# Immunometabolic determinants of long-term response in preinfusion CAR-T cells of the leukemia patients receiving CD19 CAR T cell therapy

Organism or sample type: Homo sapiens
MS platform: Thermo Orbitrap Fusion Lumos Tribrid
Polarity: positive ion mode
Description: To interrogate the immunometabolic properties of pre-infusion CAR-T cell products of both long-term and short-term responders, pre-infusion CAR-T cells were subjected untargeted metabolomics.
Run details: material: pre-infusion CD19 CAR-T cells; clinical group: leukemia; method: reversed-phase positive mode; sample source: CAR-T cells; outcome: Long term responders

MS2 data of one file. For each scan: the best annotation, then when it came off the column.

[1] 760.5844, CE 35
**25-100%** 184.074 [C5H15NO4P+]
**0-25%** 86.096 [C5H12N+]; 125.000 [C2H6O4P+]; 185.077; 186.078
Call: Lipid: PC 34:1 (C42H82NO8P, [M+H]+). Retention 493 s.

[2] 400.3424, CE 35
**25-100%** 85.028 [C4H5O2+]; 400.343 [precursor]
**0-25%** 144.102 [C7H14NO2+]; 341.269 [C20H37O4+ (loss of C3H9N)]
Call: [M+H]+ of CAR 16:0, C23H45NO4 (rule-based lipid annotation). Retention 497 s.

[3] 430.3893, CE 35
**25-100%** 174.149 [C9H20NO2+]; 297.280 [C19H37O2+]; 430.390 [precursor]
**0-25%** 71.086 [C5H11+]; 95.086 [C7H11+]; 98.096 [C6H12N+]; 114.091 [C6H12NO+]; 116.107 [C6H14NO+]; 156.139 [C9H18NO+]
Call: Likely formula C25H51NO4 ([M+H]+, ion C25H52NO4+). Likely class: Fatty Acyls. Retention 507 s.
Candidates for C25H51NO4 [M+H]+, with the chance of each: CCCCCCCCCCCCCCCC(=O)OC(C)CN(CC(C)O)CC(C)O (in silico): 0.19; other: 0.81

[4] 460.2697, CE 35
**25-100%** 119.086 [C9H11+]; 135.080 [C9H11O+]
**0-25%** 107.086 [C8H11+]; 281.139 [C15H21O5+]; 415.212 [C24H31O6+ (loss of C2H7N)]
Call: Formula only (level 4): ion C26H38NO6+; adduct uncertain. Retention 484 s.

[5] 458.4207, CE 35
**25-100%** 174.149 [C9H20NO2+]; 458.421 [precursor]
**0-25%** 81.070 [C6H9+]; 95.086 [C7H11+]; 98.097 [C6H12N+]; 114.091 [C6H12NO+]; 116.107 [C6H14NO+]; 156.139 [C9H18NO+]; 325.311 [C21H41O2+]
Call: Ion formula C27H56NO4+; adduct and structure open. Retention 526 s.

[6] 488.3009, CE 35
**25-100%** 74.096 [C4H12N+]
Call: Ion formula C28H42NO6+; adduct and structure open. Retention 486 s.

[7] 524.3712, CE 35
**25-100%** 104.107 [C5H14NO+]; 184.074 [C5H15NO4P+]; 524.371 [precursor]
**0-25%** 86.096 [C5H12N+]; 125.000 [C2H6O4P+]; 506.361 [C26H53NO6P+ (loss of H2O)]
Call: Level 3: LPC 18:0 | C26H54NO7P | [M+H]+. Retention 519 s.

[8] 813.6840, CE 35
**25-100%** 184.074 [C5H15NO4P+]
**0-25%** 125.000 [C2H6O4P+]; 813.688 [precursor]
Call: [M+H]+ of SM 42:2;O2, C47H93N2O6P (rule-based lipid annotation). Retention 536 s.

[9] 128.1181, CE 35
**25-100%** 70.065 [C4H8N+ (loss of C2H6N2)]; 111.092 [C6H11N2+ (loss of NH3)]
**0-25%** 58.065 [C3H8N+ (loss of C3H6N2)]; 59.060; 85.076; 86.060; 128.118 [precursor]
Call: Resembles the [M+H]+ spectrum of 1-Methylhistamine (Cn1cnc(CCN)c1, m/z 126.1026); the precursor differs by +H2. Formula C6H13N3, [M+H]+. The link is tentative. Retention 533 s.

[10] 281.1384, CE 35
**25-100%** 69.033 [C4H5O+]; 75.026; 93.037; 107.086 [C8H11+]; 135.080 [C9H11O+]
**0-25%** 57.033 [C3H5O+]; 61.028 [C2H5O2+]; 79.054 [C6H7+]; 83.049 [C5H7O+]; 85.028 [C4H5O2+]; 91.039 [C3H7O3+]; 91.054 [C7H7+]; 93.070 [C7H9+]; 105.070 [C8H9+]; 111.044 [C6H7O2+]; 119.086 [C9H11+]; 129.055 [C6H9O3+]; 147.065 [C6H11O4+]; 183.084; 197.099; 239.146; 263.183
Call: Ion formula C15H21O5+; adduct and structure open. Retention 486 s.

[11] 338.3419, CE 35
**25-100%** 321.316 [C22H41O+ (loss of NH3)]; 338.342 [precursor]
**0-25%** 69.070 [C5H9+]; 71.085 [C5H11+]; 81.070 [C6H9+]; 83.085 [C6H11+]; 93.070 [C7H9+]; 95.085 [C7H11+]; 97.065 [C6H9O+]; 97.101 [C7H13+]; 100.076 [C5H10NO+]; 107.085 [C8H11+]; 109.101 [C8H13+]; 111.080 [C7H11O+]; 111.117 [C8H15+]; 114.091 [C6H12NO+]; 121.101 [C9H13+]; 128.107 [C7H14NO+]; 135.117 [C10H15+]; 149.133 [C11H17+]; 163.148 [C12H19+]; 303.305 [C22H39+ (loss of H2O + NH3)]
Call: Lipid FA 22:1 amide (C22H43NO, [M+H]+), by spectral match. Retention 487 s.

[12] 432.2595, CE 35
**25-100%** 111.044 [C6H7O2+]; 119.086 [C9H11+]; 129.055 [C6H9O3+]; 135.080 [C9H11O+]; 415.234 [C21H35O8+ (loss of NH3)]
**0-25%** 69.070 [C5H9+]; 83.049 [C5H7O+]; 101.060 [C5H9O2+]; 107.085 [C8H11+]; 147.065 [C6H11O4+]; 183.102 [C10H15O3+]; 201.112 [C10H17O4+]; 215.128 [C11H19O4+]; 281.139
Call: Likely formula C21H34O8 ([M+NH4]+, ion C21H38NO8+). Retention 498 s.
